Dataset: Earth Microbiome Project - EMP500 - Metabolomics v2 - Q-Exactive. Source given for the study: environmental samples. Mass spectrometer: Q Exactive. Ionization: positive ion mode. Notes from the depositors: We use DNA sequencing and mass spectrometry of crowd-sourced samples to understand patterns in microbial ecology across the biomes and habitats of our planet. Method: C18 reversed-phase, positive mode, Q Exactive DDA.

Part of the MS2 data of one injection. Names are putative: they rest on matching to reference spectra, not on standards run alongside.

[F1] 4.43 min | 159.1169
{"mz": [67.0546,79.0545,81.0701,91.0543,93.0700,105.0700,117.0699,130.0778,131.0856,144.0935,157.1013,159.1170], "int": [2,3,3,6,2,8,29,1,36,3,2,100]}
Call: The ion is C12H15+. Estimated probability 1.00.
Fragment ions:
- 67.0546 = C5H7+
- 79.0545 = C6H7+
- 81.0701 = C6H9+
- 91.0543 = C7H7+
- 93.0700 = C7H9+
- 105.0700 = C8H9+
- 117.0699 = C9H9+
- 131.0856 = C10H11+
- 159.1170 = precursor

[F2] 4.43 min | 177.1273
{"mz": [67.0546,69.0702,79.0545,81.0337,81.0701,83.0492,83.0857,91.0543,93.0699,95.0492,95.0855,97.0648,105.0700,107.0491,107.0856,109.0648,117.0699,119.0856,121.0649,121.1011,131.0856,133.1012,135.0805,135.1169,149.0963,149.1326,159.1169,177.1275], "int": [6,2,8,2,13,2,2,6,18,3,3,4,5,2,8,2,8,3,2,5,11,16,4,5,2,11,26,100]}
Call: The ion is C12H17O+. Estimated probability 1.00.
Fragment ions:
- 67.0546 = C5H7+
- 69.0702 = C5H9+
- 79.0545 = C6H7+
- 81.0337 = C5H5O+
- 81.0701 = C6H9+
- 83.0492 = C5H7O+
- 83.0857 = C6H11+
- 91.0543 = C7H7+
- 93.0699 = C7H9+
- 95.0492 = C6H7O+
- 95.0855 = C7H11+
- 97.0648 = C6H9O+
- 105.0700 = C8H9+
- 107.0491 = C7H7O+
- 107.0856 = C8H11+
- 109.0648 = C7H9O+
- 117.0699 = C9H9+
- 119.0856 = C9H11+
- 121.0649 = C8H9O+
- 131.0856 = C10H11+
- 133.1012 = C10H13+
- 135.0805 = C9H11O+
- 135.1169 = C10H15+
- 149.0963 = C10H13O+
- 149.1326 = C11H17+
- 159.1169 = C12H15+
- 177.1275 = precursor

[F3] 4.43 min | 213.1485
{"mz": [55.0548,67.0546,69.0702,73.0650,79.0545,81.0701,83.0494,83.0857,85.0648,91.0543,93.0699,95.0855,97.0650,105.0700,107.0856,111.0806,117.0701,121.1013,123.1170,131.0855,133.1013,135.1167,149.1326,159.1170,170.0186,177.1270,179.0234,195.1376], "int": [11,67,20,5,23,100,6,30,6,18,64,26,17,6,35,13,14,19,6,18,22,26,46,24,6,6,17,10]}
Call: The ion is C12H21O3+. Estimated probability 1.00.
Fragment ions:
- 55.0548 = C4H7+
- 67.0546 = C5H7+
- 69.0702 = C5H9+
- 73.0650 = C4H9O+
- 79.0545 = C6H7+
- 81.0701 = C6H9+
- 83.0494 = C5H7O+
- 83.0857 = C6H11+
- 85.0648 = C5H9O+
- 91.0543 = C7H7+
- 93.0699 = C7H9+
- 95.0855 = C7H11+
- 97.0650 = C6H9O+
- 105.0700 = C8H9+
- 107.0856 = C8H11+
- 111.0806 = C7H11O+
- 117.0701 = C9H9+
- 123.1170 = C9H15+
- 131.0855 = C10H11+
- 133.1013 = C10H13+
- 135.1167 = C10H15+
- 149.1326 = C11H17+
- 159.1170 = C12H15+
- 177.1270 = C12H17O+
- 195.1376 = C12H19O2+

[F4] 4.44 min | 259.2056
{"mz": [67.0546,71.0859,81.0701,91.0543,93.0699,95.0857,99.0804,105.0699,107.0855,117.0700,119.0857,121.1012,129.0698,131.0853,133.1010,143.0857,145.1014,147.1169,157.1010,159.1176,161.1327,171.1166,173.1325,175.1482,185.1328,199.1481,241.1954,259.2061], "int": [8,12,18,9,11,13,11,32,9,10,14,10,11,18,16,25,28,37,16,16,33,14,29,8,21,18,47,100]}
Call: The ion is C18H27O+. Estimated probability 1.00.
Fragment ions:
- 67.0546 = C5H7+
- 71.0859 = C5H11+
- 81.0701 = C6H9+
- 91.0543 = C7H7+
- 93.0699 = C7H9+
- 95.0857 = C7H11+
- 99.0804 = C6H11O+
- 105.0699 = C8H9+
- 107.0855 = C8H11+
- 117.0700 = C9H9+
- 119.0857 = C9H11+
- 129.0698 = C10H9+
- 131.0853 = C10H11+
- 133.1010 = C10H13+
- 143.0857 = C11H11+
- 145.1014 = C11H13+
- 147.1169 = C11H15+
- 157.1010 = C12H13+
- 159.1176 = C12H15+
- 161.1327 = C12H17+
- 171.1166 = C13H15+
- 173.1325 = C13H17+
- 175.1482 = C13H19+
- 185.1328 = C14H17+
- 199.1481 = C15H19+
- 241.1954 = C18H25+
- 259.2061 = precursor

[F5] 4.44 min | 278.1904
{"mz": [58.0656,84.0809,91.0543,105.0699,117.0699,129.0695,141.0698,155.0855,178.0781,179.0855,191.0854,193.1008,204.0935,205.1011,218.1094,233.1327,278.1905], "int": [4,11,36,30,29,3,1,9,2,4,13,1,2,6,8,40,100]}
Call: C20H23N, seen as [M+H]+. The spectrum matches Amitriptyline, CN(C)CCC=C1c2ccccc2CCc2ccccc21 (MSI level 2).
Fragment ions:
- 58.0656 = C3H8N+ dimethyliminium
- 84.0809 = C5H10N+
- 91.0543 = C7H7+ benzyl/tropylium
- 105.0699 = C8H9+
- 117.0699 = C9H9+
- 129.0695 = C10H9+
- 141.0698 = C11H9+
- 155.0855 = C12H11+
- 179.0855 = C14H11+
- 191.0854 = C15H11+
- 193.1008 = C15H13+
- 205.1011 = C16H13+
- 218.1094 = C17H14+•
- 233.1327 = C18H17+
- 278.1905 = precursor

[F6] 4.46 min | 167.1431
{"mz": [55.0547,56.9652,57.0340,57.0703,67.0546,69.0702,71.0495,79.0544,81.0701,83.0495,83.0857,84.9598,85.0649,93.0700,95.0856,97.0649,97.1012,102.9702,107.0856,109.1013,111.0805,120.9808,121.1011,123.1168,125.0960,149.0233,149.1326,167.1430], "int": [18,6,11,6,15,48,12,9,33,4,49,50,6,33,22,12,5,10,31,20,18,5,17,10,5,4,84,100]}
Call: The ion is C11H19O+. Estimated probability 1.00.
Fragment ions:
- 55.0547 = C4H7+
- 57.0340 = C3H5O+
- 57.0703 = C4H9+
- 67.0546 = C5H7+
- 69.0702 = C5H9+
- 71.0495 = C4H7O+
- 79.0544 = C6H7+
- 81.0701 = C6H9+
- 83.0495 = C5H7O+
- 83.0857 = C6H11+
- 85.0649 = C5H9O+
- 93.0700 = C7H9+
- 95.0856 = C7H11+
- 97.0649 = C6H9O+
- 97.1012 = C7H13+
- 107.0856 = C8H11+
- 109.1013 = C8H13+
- 111.0805 = C7H11O+
- 123.1168 = C9H15+
- 125.0960 = C8H13O+
- 149.1326 = C11H17+
- 167.1430 = precursor

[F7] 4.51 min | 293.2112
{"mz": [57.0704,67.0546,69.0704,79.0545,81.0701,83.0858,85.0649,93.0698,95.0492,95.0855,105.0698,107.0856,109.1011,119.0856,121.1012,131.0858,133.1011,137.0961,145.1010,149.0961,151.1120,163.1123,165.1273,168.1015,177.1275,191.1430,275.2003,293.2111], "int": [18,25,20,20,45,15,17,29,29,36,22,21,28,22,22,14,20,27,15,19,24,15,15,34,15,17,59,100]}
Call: The ion is C18H29O3+. Class: Fatty Acyls. Estimated probability 1.00.
Fragment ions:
- 57.0704 = C4H9+
- 67.0546 = C5H7+
- 69.0704 = C5H9+
- 79.0545 = C6H7+
- 81.0701 = C6H9+
- 83.0858 = C6H11+
- 85.0649 = C5H9O+
- 93.0698 = C7H9+
- 95.0492 = C6H7O+
- 95.0855 = C7H11+
- 105.0698 = C8H9+
- 107.0856 = C8H11+
- 109.1011 = C8H13+
- 119.0856 = C9H11+
- 131.0858 = C10H11+
- 133.1011 = C10H13+
- 137.0961 = C9H13O+
- 145.1010 = C11H13+
- 149.0961 = C10H13O+
- 151.1120 = C10H15O+
- 163.1123 = C11H15O+
- 165.1273 = C11H17O+
- 177.1275 = C12H17O+
- 191.1430 = C13H19O+
- 275.2003 = C18H27O2+
- 293.2111 = precursor

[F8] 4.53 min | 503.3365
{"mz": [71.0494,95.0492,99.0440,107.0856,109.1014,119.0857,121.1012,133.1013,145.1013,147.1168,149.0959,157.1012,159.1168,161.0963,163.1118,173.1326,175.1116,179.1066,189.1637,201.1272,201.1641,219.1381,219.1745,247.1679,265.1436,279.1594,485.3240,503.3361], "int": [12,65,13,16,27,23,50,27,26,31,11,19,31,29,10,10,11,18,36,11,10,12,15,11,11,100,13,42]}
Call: The ion is C30H47O6+. Estimated probability 0.99.
Fragment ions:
- 71.0494 = C4H7O+
- 95.0492 = C6H7O+
- 99.0440 = C5H7O2+
- 107.0856 = C8H11+
- 109.1014 = C8H13+
- 119.0857 = C9H11+
- 133.1013 = C10H13+
- 145.1013 = C11H13+
- 147.1168 = C11H15+
- 149.0959 = C10H13O+
- 157.1012 = C12H13+
- 159.1168 = C12H15+
- 161.0963 = C11H13O+
- 163.1118 = C11H15O+
- 173.1326 = C13H17+
- 175.1116 = C12H15O+
- 179.1066 = C11H15O2+
- 189.1637 = C14H21+
- 201.1272 = C14H17O+
- 201.1641 = C15H21+
- 219.1381 = C14H19O2+
- 219.1745 = C15H23O+
- 265.1436 = C15H21O4+
- 279.1594 = C16H23O4+
- 503.3361 = precursor

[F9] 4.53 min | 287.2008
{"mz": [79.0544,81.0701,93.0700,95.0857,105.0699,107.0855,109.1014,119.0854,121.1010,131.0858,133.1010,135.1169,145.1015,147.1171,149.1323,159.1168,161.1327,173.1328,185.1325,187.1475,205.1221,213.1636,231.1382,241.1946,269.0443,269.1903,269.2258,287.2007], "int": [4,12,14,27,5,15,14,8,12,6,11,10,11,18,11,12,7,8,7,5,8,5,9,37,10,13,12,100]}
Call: The ion is C19H27O2+. Estimated probability 1.00.
Fragment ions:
- 79.0544 = C6H7+
- 81.0701 = C6H9+
- 93.0700 = C7H9+
- 95.0857 = C7H11+
- 105.0699 = C8H9+
- 107.0855 = C8H11+
- 109.1014 = C8H13+
- 119.0854 = C9H11+
- 131.0858 = C10H11+
- 133.1010 = C10H13+
- 135.1169 = C10H15+
- 145.1015 = C11H13+
- 147.1171 = C11H15+
- 149.1323 = C11H17+
- 159.1168 = C12H15+
- 161.1327 = C12H17+
- 173.1328 = C13H17+
- 185.1325 = C14H17+
- 187.1475 = C14H19+
- 205.1221 = C13H17O2+
- 213.1636 = C16H21+
- 231.1382 = C15H19O2+
- 241.1946 = C18H25+
- 269.1903 = C19H25O+
- 287.2007 = precursor

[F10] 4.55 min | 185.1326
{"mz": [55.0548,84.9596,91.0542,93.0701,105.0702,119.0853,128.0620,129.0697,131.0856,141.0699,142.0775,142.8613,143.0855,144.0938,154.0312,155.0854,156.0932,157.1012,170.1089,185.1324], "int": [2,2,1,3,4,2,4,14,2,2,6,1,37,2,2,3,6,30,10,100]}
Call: The ion is C14H17+. Estimated probability 1.00.
Fragment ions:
- 55.0548 = C4H7+
- 93.0701 = C7H9+
- 105.0702 = C8H9+
- 119.0853 = C9H11+
- 128.0620 = C10H8+•
- 129.0697 = C10H9+
- 131.0856 = C10H11+
- 141.0699 = C11H9+
- 142.0775 = C11H10+•
- 143.0855 = C11H11+
- 155.0854 = C12H11+
- 156.0932 = C12H12+•
- 157.1012 = C12H13+
- 170.1089 = C13H14+•
- 185.1324 = precursor

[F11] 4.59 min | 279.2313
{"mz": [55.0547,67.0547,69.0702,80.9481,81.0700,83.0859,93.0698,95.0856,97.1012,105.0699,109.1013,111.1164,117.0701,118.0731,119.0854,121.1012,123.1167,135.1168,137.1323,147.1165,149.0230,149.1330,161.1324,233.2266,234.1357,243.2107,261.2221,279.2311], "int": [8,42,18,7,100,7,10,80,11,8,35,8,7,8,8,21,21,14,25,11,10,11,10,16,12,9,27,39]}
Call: The ion is C18H31O2+. Class: Fatty Acyls. Estimated probability 1.00.
Fragment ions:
- 55.0547 = C4H7+
- 67.0547 = C5H7+
- 69.0702 = C5H9+
- 81.0700 = C6H9+
- 83.0859 = C6H11+
- 93.0698 = C7H9+
- 95.0856 = C7H11+
- 97.1012 = C7H13+
- 105.0699 = C8H9+
- 109.1013 = C8H13+
- 111.1164 = C8H15+
- 117.0701 = C9H9+
- 119.0854 = C9H11+
- 123.1167 = C9H15+
- 135.1168 = C10H15+
- 137.1323 = C10H17+
- 147.1165 = C11H15+
- 149.1330 = C11H17+
- 161.1324 = C12H17+
- 233.2266 = C17H29+
- 243.2107 = C18H27+
- 261.2221 = C18H29O+
- 279.2311 = precursor

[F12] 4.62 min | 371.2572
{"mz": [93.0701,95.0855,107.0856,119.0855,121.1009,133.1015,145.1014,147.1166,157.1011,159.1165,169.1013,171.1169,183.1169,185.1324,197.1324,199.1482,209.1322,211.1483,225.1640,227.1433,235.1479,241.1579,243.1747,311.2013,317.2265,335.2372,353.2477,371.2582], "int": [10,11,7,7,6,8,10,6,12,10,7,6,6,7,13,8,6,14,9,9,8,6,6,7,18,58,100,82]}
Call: The ion is C24H35O3+. Class: Steroids and steroid derivatives. Estimated probability 1.00.
Fragment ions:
- 93.0701 = C7H9+
- 95.0855 = C7H11+
- 107.0856 = C8H11+
- 119.0855 = C9H11+
- 133.1015 = C10H13+
- 145.1014 = C11H13+
- 147.1166 = C11H15+
- 157.1011 = C12H13+
- 159.1165 = C12H15+
- 169.1013 = C13H13+
- 171.1169 = C13H15+
- 183.1169 = C14H15+
- 185.1324 = C14H17+
- 197.1324 = C15H17+
- 199.1482 = C15H19+
- 209.1322 = C16H17+
- 211.1483 = C16H19+
- 225.1640 = C17H21+
- 227.1433 = C16H19O+
- 241.1579 = C17H21O+
- 243.1747 = C17H23O+
- 311.2013 = C21H27O2+
- 317.2265 = C24H29+
- 335.2372 = C24H31O+
- 353.2477 = C24H33O2+
- 371.2582 = precursor

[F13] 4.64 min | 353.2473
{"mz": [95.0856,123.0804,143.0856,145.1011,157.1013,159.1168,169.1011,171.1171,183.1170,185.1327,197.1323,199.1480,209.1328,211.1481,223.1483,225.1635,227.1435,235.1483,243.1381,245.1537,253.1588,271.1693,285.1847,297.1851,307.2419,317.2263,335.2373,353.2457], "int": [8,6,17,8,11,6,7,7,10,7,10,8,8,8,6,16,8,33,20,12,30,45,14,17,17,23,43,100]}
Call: The ion is C24H33O2+. Class: Steroids and steroid derivatives. Estimated probability 0.99.
Fragment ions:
- 95.0856 = C7H11+
- 123.0804 = C8H11O+
- 143.0856 = C11H11+
- 145.1011 = C11H13+
- 157.1013 = C12H13+
- 159.1168 = C12H15+
- 169.1011 = C13H13+
- 171.1171 = C13H15+
- 183.1170 = C14H15+
- 185.1327 = C14H17+
- 197.1323 = C15H17+
- 199.1480 = C15H19+
- 209.1328 = C16H17+
- 211.1481 = C16H19+
- 223.1483 = C17H19+
- 225.1635 = C17H21+
- 227.1435 = C16H19O+
- 235.1483 = C18H19+
- 243.1381 = C16H19O2+
- 245.1537 = C16H21O2+
- 253.1588 = C18H21O+
- 271.1693 = C18H23O2+
- 285.1847 = C19H25O2+
- 297.1851 = C20H25O2+
- 307.2419 = C23H31+
- 317.2263 = C24H29+
- 335.2373 = C24H31O+
- 353.2457 = precursor

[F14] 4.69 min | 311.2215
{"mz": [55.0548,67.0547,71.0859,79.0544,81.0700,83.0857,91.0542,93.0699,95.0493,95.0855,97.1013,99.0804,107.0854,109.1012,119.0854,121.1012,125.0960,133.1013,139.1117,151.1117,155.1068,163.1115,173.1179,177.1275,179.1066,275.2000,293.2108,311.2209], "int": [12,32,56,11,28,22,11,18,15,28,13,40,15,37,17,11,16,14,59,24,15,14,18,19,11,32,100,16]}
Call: The ion is C18H31O4+. Estimated probability 1.00.
Fragment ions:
- 55.0548 = C4H7+
- 67.0547 = C5H7+
- 71.0859 = C5H11+
- 79.0544 = C6H7+
- 81.0700 = C6H9+
- 83.0857 = C6H11+
- 91.0542 = C7H7+
- 93.0699 = C7H9+
- 95.0493 = C6H7O+
- 95.0855 = C7H11+
- 97.1013 = C7H13+
- 99.0804 = C6H11O+
- 107.0854 = C8H11+
- 109.1012 = C8H13+
- 119.0854 = C9H11+
- 125.0960 = C8H13O+
- 133.1013 = C10H13+
- 139.1117 = C9H15O+
- 151.1117 = C10H15O+
- 155.1068 = C9H15O2+
- 163.1115 = C11H15O+
- 173.1179 = C9H17O3+
- 177.1275 = C12H17O+
- 179.1066 = C11H15O2+
- 275.2000 = C18H27O2+
- 293.2108 = C18H29O3+
- 311.2209 = precursor

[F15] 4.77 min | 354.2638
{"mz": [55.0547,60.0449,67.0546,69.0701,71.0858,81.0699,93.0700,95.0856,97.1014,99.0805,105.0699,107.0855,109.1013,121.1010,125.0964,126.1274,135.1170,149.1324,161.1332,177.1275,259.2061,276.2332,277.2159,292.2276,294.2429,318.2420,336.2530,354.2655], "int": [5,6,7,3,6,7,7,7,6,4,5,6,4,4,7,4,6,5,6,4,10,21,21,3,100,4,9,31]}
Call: The ion is C20H36NO4+. Estimated probability 1.00.
Fragment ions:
- 55.0547 = C4H7+
- 60.0449 = C2H6NO+
- 67.0546 = C5H7+
- 71.0858 = C5H11+
- 81.0699 = C6H9+
- 93.0700 = C7H9+
- 95.0856 = C7H11+
- 97.1014 = C7H13+
- 99.0805 = C6H11O+
- 105.0699 = C8H9+
- 107.0855 = C8H11+
- 125.0964 = C8H13O+
- 135.1170 = C10H15+
- 149.1324 = C11H17+
- 161.1332 = C12H17+
- 259.2061 = C18H27O+
- 276.2332 = C18H30NO+
- 277.2159 = C18H29O2+
- 294.2429 = C18H32NO2+
- 318.2420 = C20H32NO2+
- 336.2530 = C20H34NO3+
- 354.2655 = precursor

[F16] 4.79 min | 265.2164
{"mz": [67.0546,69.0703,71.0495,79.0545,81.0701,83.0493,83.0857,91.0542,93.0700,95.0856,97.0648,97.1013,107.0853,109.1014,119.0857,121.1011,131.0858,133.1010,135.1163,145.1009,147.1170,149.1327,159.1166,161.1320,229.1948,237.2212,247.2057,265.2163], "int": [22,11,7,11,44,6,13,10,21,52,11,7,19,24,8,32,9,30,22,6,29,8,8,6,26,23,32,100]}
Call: The ion is C17H29O2+. Estimated probability 0.99.
Fragment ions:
- 67.0546 = C5H7+
- 69.0703 = C5H9+
- 71.0495 = C4H7O+
- 79.0545 = C6H7+
- 81.0701 = C6H9+
- 83.0493 = C5H7O+
- 83.0857 = C6H11+
- 91.0542 = C7H7+
- 93.0700 = C7H9+
- 95.0856 = C7H11+
- 97.0648 = C6H9O+
- 97.1013 = C7H13+
- 107.0853 = C8H11+
- 109.1014 = C8H13+
- 119.0857 = C9H11+
- 131.0858 = C10H11+
- 133.1010 = C10H13+
- 135.1163 = C10H15+
- 145.1009 = C11H13+
- 147.1170 = C11H15+
- 149.1327 = C11H17+
- 161.1320 = C12H17+
- 229.1948 = C17H25+
- 237.2212 = C16H29O+
- 247.2057 = C17H27O+
- 265.2163 = precursor

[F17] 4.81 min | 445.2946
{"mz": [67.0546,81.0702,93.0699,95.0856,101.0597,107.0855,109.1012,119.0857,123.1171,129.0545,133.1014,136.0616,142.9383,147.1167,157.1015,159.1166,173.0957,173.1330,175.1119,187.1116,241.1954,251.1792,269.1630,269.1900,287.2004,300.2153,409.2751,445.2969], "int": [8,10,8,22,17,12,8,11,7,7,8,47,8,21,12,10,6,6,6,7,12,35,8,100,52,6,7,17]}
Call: The ion is C27H41O5+. Estimated probability 0.99.
Possible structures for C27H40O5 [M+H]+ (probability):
- CC1COC2(OC3CC4C5CC(=O)C6CC(O)CCC6(C)C5CCC4(C)C3C2C)C(=O)C1 29%
- other 71%
Fragment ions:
- 67.0546 = C5H7+
- 81.0702 = C6H9+
- 93.0699 = C7H9+
- 95.0856 = C7H11+
- 101.0597 = C5H9O2+
- 107.0855 = C8H11+
- 109.1012 = C8H13+
- 119.0857 = C9H11+
- 123.1171 = C9H15+
- 129.0545 = C6H9O3+
- 133.1014 = C10H13+
- 147.1167 = C11H15+
- 157.1015 = C12H13+
- 159.1166 = C12H15+
- 173.0957 = C12H13O+
- 173.1330 = C13H17+
- 175.1119 = C12H15O+
- 187.1116 = C13H15O+
- 241.1954 = C18H25+
- 251.1792 = C19H23+
- 269.1900 = C19H25O+
- 287.2004 = C19H27O2+
- 409.2751 = C27H37O3+
- 445.2969 = precursor

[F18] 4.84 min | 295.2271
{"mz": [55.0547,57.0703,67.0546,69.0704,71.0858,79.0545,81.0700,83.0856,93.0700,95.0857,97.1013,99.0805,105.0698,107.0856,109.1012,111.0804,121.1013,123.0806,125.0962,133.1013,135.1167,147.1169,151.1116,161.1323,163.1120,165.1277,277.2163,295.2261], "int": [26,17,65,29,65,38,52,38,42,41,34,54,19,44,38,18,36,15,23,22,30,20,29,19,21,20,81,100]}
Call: The ion is C18H31O3+. Estimated probability 1.00.
Fragment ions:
- 55.0547 = C4H7+
- 57.0703 = C4H9+
- 67.0546 = C5H7+
- 69.0704 = C5H9+
- 71.0858 = C5H11+
- 79.0545 = C6H7+
- 81.0700 = C6H9+
- 83.0856 = C6H11+
- 93.0700 = C7H9+
- 95.0857 = C7H11+
- 97.1013 = C7H13+
- 99.0805 = C6H11O+
- 105.0698 = C8H9+
- 107.0856 = C8H11+
- 109.1012 = C8H13+
- 111.0804 = C7H11O+
- 123.0806 = C8H11O+
- 125.0962 = C8H13O+
- 133.1013 = C10H13+
- 135.1167 = C10H15+
- 147.1169 = C11H15+
- 151.1116 = C10H15O+
- 161.1323 = C12H17+
- 163.1120 = C11H15O+
- 165.1277 = C11H17O+
- 277.2163 = C18H29O2+
- 295.2261 = precursor

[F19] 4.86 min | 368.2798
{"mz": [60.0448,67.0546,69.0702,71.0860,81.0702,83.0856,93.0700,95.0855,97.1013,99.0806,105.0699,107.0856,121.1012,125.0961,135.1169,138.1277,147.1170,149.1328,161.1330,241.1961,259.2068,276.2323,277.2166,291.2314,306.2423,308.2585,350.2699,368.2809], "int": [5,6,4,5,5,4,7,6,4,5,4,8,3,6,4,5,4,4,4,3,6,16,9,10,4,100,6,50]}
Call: The ion is C21H38NO4+. Estimated probability 1.00.
Fragment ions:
- 60.0448 = C2H6NO+
- 67.0546 = C5H7+
- 71.0860 = C5H11+
- 81.0702 = C6H9+
- 93.0700 = C7H9+
- 95.0855 = C7H11+
- 97.1013 = C7H13+
- 99.0806 = C6H11O+
- 107.0856 = C8H11+
- 125.0961 = C8H13O+
- 135.1169 = C10H15+
- 138.1277 = C9H16N+
- 147.1170 = C11H15+
- 161.1330 = C12H17+
- 276.2323 = C18H30NO+
- 277.2166 = C18H29O2+
- 291.2314 = C19H31O2+
- 306.2423 = C19H32NO2+
- 308.2585 = C19H34NO2+
- 350.2699 = C21H36NO3+
- 368.2809 = precursor

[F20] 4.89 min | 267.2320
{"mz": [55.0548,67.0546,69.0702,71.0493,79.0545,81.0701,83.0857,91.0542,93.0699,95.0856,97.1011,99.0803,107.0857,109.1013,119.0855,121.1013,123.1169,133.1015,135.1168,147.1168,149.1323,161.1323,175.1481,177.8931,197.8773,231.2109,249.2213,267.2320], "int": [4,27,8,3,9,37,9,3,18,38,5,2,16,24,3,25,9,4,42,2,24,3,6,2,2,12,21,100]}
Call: The ion is C17H31O2+. Estimated probability 1.00.
Fragment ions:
- 55.0548 = C4H7+
- 67.0546 = C5H7+
- 69.0702 = C5H9+
- 71.0493 = C4H7O+
- 79.0545 = C6H7+
- 81.0701 = C6H9+
- 83.0857 = C6H11+
- 91.0542 = C7H7+
- 93.0699 = C7H9+
- 95.0856 = C7H11+
- 97.1011 = C7H13+
- 99.0803 = C6H11O+
- 107.0857 = C8H11+
- 109.1013 = C8H13+
- 119.0855 = C9H11+
- 123.1169 = C9H15+
- 133.1015 = C10H13+
- 135.1168 = C10H15+
- 149.1323 = C11H17+
- 231.2109 = C17H27+
- 249.2213 = C17H29O+
- 267.2320 = precursor

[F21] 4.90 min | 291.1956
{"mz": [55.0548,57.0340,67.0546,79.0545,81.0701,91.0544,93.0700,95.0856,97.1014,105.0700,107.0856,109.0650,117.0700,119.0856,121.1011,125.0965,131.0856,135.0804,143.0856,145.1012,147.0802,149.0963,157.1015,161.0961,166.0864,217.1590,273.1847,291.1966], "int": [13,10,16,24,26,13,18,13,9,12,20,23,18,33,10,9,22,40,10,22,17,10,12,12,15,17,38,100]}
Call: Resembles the [M+H-2H2O]+ spectrum of FA 18:2;O3 (m/z 293.2111); the precursor differs by -H2. Ion formula C18H27O3+. The link is tentative.
Fragment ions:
- 55.0548 = C4H7+
- 67.0546 = C5H7+
- 79.0545 = C6H7+
- 81.0701 = C6H9+
- 91.0544 = C7H7+
- 93.0700 = C7H9+
- 95.0856 = C7H11+
- 97.1014 = C7H13+
- 105.0700 = C8H9+
- 107.0856 = C8H11+
- 109.0650 = C7H9O+
- 117.0700 = C9H9+
- 119.0856 = C9H11+
- 125.0965 = C8H13O+
- 131.0856 = C10H11+
- 135.0804 = C9H11O+
- 143.0856 = C11H11+
- 145.1012 = C11H13+
- 147.0802 = C10H11O+
- 149.0963 = C10H13O+
- 157.1015 = C12H13+
- 161.0961 = C11H13O+
- 273.1847 = C18H25O2+
- 291.1966 = precursor

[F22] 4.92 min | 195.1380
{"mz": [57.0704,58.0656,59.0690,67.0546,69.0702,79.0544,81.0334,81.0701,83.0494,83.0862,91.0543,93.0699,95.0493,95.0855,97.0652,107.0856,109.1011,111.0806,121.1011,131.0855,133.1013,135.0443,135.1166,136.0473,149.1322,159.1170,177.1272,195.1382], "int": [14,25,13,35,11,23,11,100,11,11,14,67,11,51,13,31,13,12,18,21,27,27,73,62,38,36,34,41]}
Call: The ion is C12H19O2+. Estimated probability 1.00.
Fragment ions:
- 57.0704 = C4H9+
- 67.0546 = C5H7+
- 69.0702 = C5H9+
- 79.0544 = C6H7+
- 81.0334 = C5H5O+
- 81.0701 = C6H9+
- 83.0494 = C5H7O+
- 83.0862 = C6H11+
- 91.0543 = C7H7+
- 93.0699 = C7H9+
- 95.0493 = C6H7O+
- 95.0855 = C7H11+
- 97.0652 = C6H9O+
- 107.0856 = C8H11+
- 109.1011 = C8H13+
- 111.0806 = C7H11O+
- 131.0855 = C10H11+
- 133.1013 = C10H13+
- 135.1166 = C10H15+
- 149.1322 = C11H17+
- 159.1170 = C12H15+
- 177.1272 = C12H17O+
- 195.1382 = precursor
